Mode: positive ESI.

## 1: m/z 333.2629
(55.054 255) C4H7+
(67.054 734) C5H7+
(69.070 350) C5H9+
(79.054 229) C6H7+
(81.070 896) C6H9+
(83.085 147) C6H11+
(93.070 308) C7H9+
(95.085 823) C7H11+
(97.101 98) C7H13+
(105.070 90) C8H9+
(107.085 191) C8H11+
(109.101 446) C8H13+
(119.085 82) C9H11+
(121.101 205) C9H13+
(123.117 185) C9H15+
(135.117 128) C10H15+ (C8H22O5 lost)
(137.132 92) C10H17+ (C8H20O5 lost)
(147.117 85) C11H15+ (C7H22O5 lost)
(243.210 97) C18H27+ (H10O5 lost)
(261.221 261) C18H29O+ (H8O4 lost)
(279.231 999) C18H31O2+ (3 H2O lost)
(297.242 138) C18H33O3+ (2 H2O lost)
Assignment: C18H37O5+; most likely C18H36O5 as [M+H]+. No structure assigned. Confidence 0.98. Observed at 328 s.
Chance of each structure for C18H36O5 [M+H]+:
- CCCCCC(O)C(O)CC(O)CCCCCCCCC(=O)O (in silico) (5%)
- 9,10,13-trihydroxystearic acid, CCCCCC(O)CCC(O)C(O)CCCCCCCC(=O)O (4%)
- 9,12,13-trihydroxyoctadecanoic acid, CCCCCC(O)C(O)CCC(O)CCCCCCCC(=O)O (in silico) (3%)
- something else (88%)

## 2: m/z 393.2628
(81.070 115) C6H9+
(93.070 154) C7H9+
(95.085 184) C7H11+
(105.070 131) C8H9+
(107.085 130) C8H11+
(119.085 99) C9H11+
(131.085 92) C10H11+
(133.101 92) C10H13+
(135.080 111) C9H11O+
(145.101 112) C11H13+
(157.101 91) C12H13+
(159.117 103) C12H15+
(171.117 128) C13H15+
(185.133 88) C14H17+
(213.128 89)
(213.164 91) C16H21+ (C7H16O5 lost)
(281.190 167)
(321.221 217) C23H29O+ (H8O4 lost)
(339.231 340) C23H31O2+ (3 H2O lost)
(357.241 189) C23H33O3+ (2 H2O lost)
(375.252 999) C23H35O4+ (H2O lost)
(393.264 108) C23H37O5+ precursor
Assignment: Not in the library, but it fragments like Digitoxigenin (CC12CCC(O)CC1CCC1C2CCC2(C)C(C3=CC(=O)OC3)CCC12O) offset by +18.0106 = +H2O. That gives C23H37O5+. The link is tentative. Observed at 328 s.

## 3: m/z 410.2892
(67.054 77) C5H7+
(79.054 98) C6H7+
(81.070 151) C6H9+
(91.064 116)
(93.070 206) C7H9+
(95.086 185) C7H11+
(105.070 97) C8H9+
(107.086 136) C8H11+
(114.067 82)
(119.086 140) C9H11+
(133.101 87) C10H13+
(135.081 105) C9H11O+
(143.086 103) C11H11+
(145.102 128) C11H13+
(171.117 113) C13H15+
(185.133 82) C14H17+
(281.191 121) C20H25O+ (C3H15NO4 lost)
(321.221 235) C23H29O+ (H11NO4 lost)
(339.231 320) C23H31O2+ (H9NO3 lost)
(357.240 208)
(375.252 999) C23H35O4+ (H2O + NH3 lost)
(393.263 473) C23H37O5+ (NH3 lost)
Assignment: C23H40NO5+; most likely C23H36O5 as [M+NH4]+. No structure assigned. Confidence 0.96. Observed at 328 s.
Chance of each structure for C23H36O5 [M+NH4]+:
- CC(CC(=O)O)C1CCC2C3C(=O)CC4CC(O)CCC4(C)C3CC(O)C12C (27%)
- 20,22-dihydrodigoxigenin, CC12CCC(O)CC1CCC1C2CC(O)C2(C)C(C3COC(=O)C3)CCC12O (22%)
- CC(CCC(=O)O)C1CCC2C(C=O)C(C3(C)CCC(O)CC3=O)CCC12C (3%)
- CC12CCC(O)CC1CC(=O)C1C2CC(O)C2(C)C(CCCC(=O)O)CCC12 (3%)
- something else (45%)

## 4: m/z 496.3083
(95.085 93) C7H11+
(98.060 432) C5H8NO+
(100.076 165) C5H10NO+
(106.032 107) C3H8NOS+
(108.048 999) C3H10NOS+
(119.085 90) C9H11+
(126.091 84) C7H12NO+
(157.102 105) C12H13+
(183.117 89) C14H15+
(185.132 107) C14H17+
(209.132 250) C16H17+
(211.148 90) C16H19+
(317.226 249) C24H29+ (C3H17NO5S lost)
(335.236 341) C24H31O+ (C3H15NO4S lost)
(378.279 523) C26H36NO+ (CH10O4S lost)
(396.289 403) C26H38NO2+ (CH8O3S lost)
(414.300 139) C26H40NO3+ (CH6O2S lost)
(432.310 103) C26H42NO4+ (CH4OS lost)
(442.277 358) C27H40NO2S+ (3 H2O lost)
(460.288 545) C27H42NO3S+ (2 H2O lost)
(478.298 302) C27H44NO4S+ (H2O lost)
(496.309 538) C27H46NO5S+ precursor
Assignment: Composition C27H46NO5S+; not identified further. Confidence 0.97. Observed at 328 s.

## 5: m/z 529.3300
(81.070 100) C6H9+
(93.070 97) C7H9+
(95.085 139) C7H11+
(105.070 105) C8H9+
(124.043 875) C3H10NO2S+
(143.085 127) C11H11+
(157.101 137) C12H13+
(159.117 104) C12H15+
(169.101 101) C13H13+
(183.117 104) C14H15+
(197.132 103) C15H17+
(209.132 295)
(227.143 217) C16H19O+
(235.149 140)
(253.158 102)
(317.225 199)
(335.236 588)
(353.247 165)
(458.273 232) C27H40NO3S+ (H9NO3 lost)
(476.282 524) C27H42NO4S+ (2 H2O + NH3 lost)
(494.293 999) C27H44NO5S+ (H2O + NH3 lost)
(512.303 344) C27H46NO6S+ (NH3 lost)
Assignment: C27H49N2O6S+; most likely C27H45NO6S as [M+NH4]+. No structure assigned. Confidence 0.97. Observed at 328 s.
Chance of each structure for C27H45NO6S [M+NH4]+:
- CC(CCC(=O)NCCS(C)(=O)=O)C1CCC2C3C(=O)CC4CC(O)CCC4(C)C3CC(O)C12C (in silico) (17%)
- something else (83%)

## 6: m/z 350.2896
(55.054 197) C4H7+
(67.054 644) C5H7+
(69.070 279) C5H9+
(79.054 202) C6H7+
(81.070 777) C6H9+
(83.085 136) C6H11+
(93.070 245) C7H9+
(95.085 722) C7H11+
(97.101 97) C7H13+
(105.070 87) C8H9+
(107.085 174) C8H11+
(109.101 396) C8H13+
(119.086 78) C9H11+
(121.101 169) C9H13+
(123.117 170) C9H15+
(133.101 78) C10H13+
(135.117 141) C10H15+
(161.132 83) C12H17+ (C6H23NO5 lost)
(243.210 82)
(261.221 196) C18H29O+ (H11NO4 lost)
(279.231 999) C18H31O2+ (H9NO3 lost)
(297.242 408) C18H33O3+ (2 H2O + NH3 lost)
Assignment: C18H40NO5+; most likely C18H36O5 as [M+NH4]+. No structure assigned. Confidence 0.95. Observed at 329 s.
Chance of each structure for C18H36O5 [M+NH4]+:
- Isophloionolic acid, O=C(O)CCCCCCCC(O)C(O)CCCCCCCCO (19%)
- something else (81%)

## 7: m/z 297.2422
(55.054 256) C4H7+
(67.054 635) C5H7+
(69.070 364) C5H9+
(71.049 76) C4H7O+
(79.054 290) C6H7+
(81.070 839) C6H9+
(83.085 158) C6H11+
(93.070 298) C7H9+
(95.085 730) C7H11+
(97.065 91) C6H9O+
(97.101 124) C7H13+
(105.070 86) C8H9+ (C10H24O3 lost)
(107.085 184) C8H11+ (C10H22O3 lost)
(109.101 424) C8H13+ (C10H20O3 lost)
(121.101 211) C9H13+ (C9H20O3 lost)
(123.117 160) C9H15+ (C9H18O3 lost)
(133.101 77) C10H13+ (C8H20O3 lost)
(135.117 170) C10H15+ (C8H18O3 lost)
(243.210 76) C18H27+ (3 H2O lost)
(261.221 243) C18H29O+ (2 H2O lost)
(279.231 999) C18H31O2+ (H2O lost)
(297.243 199) C18H33O3+ precursor
Assignment: Composition C18H33O3+; not identified further. Confidence 1.00. Co-elutes with scan 6, which gives this ion as a fragment: possibly formed in the source. Observed at 330 s.

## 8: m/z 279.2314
(55.054 248) C4H7+
(67.054 696) C5H7+
(69.070 237) C5H9+
(79.054 180) C6H7+
(81.070 776) C6H9+ (C12H22O2 lost)
(83.085 157) C6H11+ (C12H20O2 lost)
(93.070 253) C7H9+ (C11H22O2 lost)
(95.085 680) C7H11+ (C11H20O2 lost)
(97.101 73) C7H13+ (C11H18O2 lost)
(105.070 78) C8H9+ (C10H22O2 lost)
(107.085 175) C8H11+ (C10H20O2 lost)
(109.101 319) C8H13+ (C10H18O2 lost)
(121.101 185) C9H13+ (C9H18O2 lost)
(123.117 155) C9H15+ (C9H16O2 lost)
(133.101 74) C10H13+ (C8H18O2 lost)
(135.117 142) C10H15+ (C8H16O2 lost)
(137.132 74) C10H17+ (C8H14O2 lost)
(147.117 82) C11H15+ (C7H16O2 lost)
(149.023 91)
(243.209 82)
(261.221 250) C18H29O+ (H2O lost)
(279.231 999) C18H31O2+ precursor
Assignment: Composition C18H31O2+; not identified further. Confidence 1.00. Co-elutes with scan 6, which gives this ion as a fragment: possibly formed in the source. Observed at 329 s.

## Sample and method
Source: Mus musculus
Acquired on: Q Exactive
Preparation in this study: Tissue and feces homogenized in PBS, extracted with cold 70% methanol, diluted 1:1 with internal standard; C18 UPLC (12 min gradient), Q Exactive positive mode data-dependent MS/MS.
Sample metadata: extract: 70% methanol; genotype: Baat knockout; material: cecum
Data set: BAAT knockout mouse metabolome
Repository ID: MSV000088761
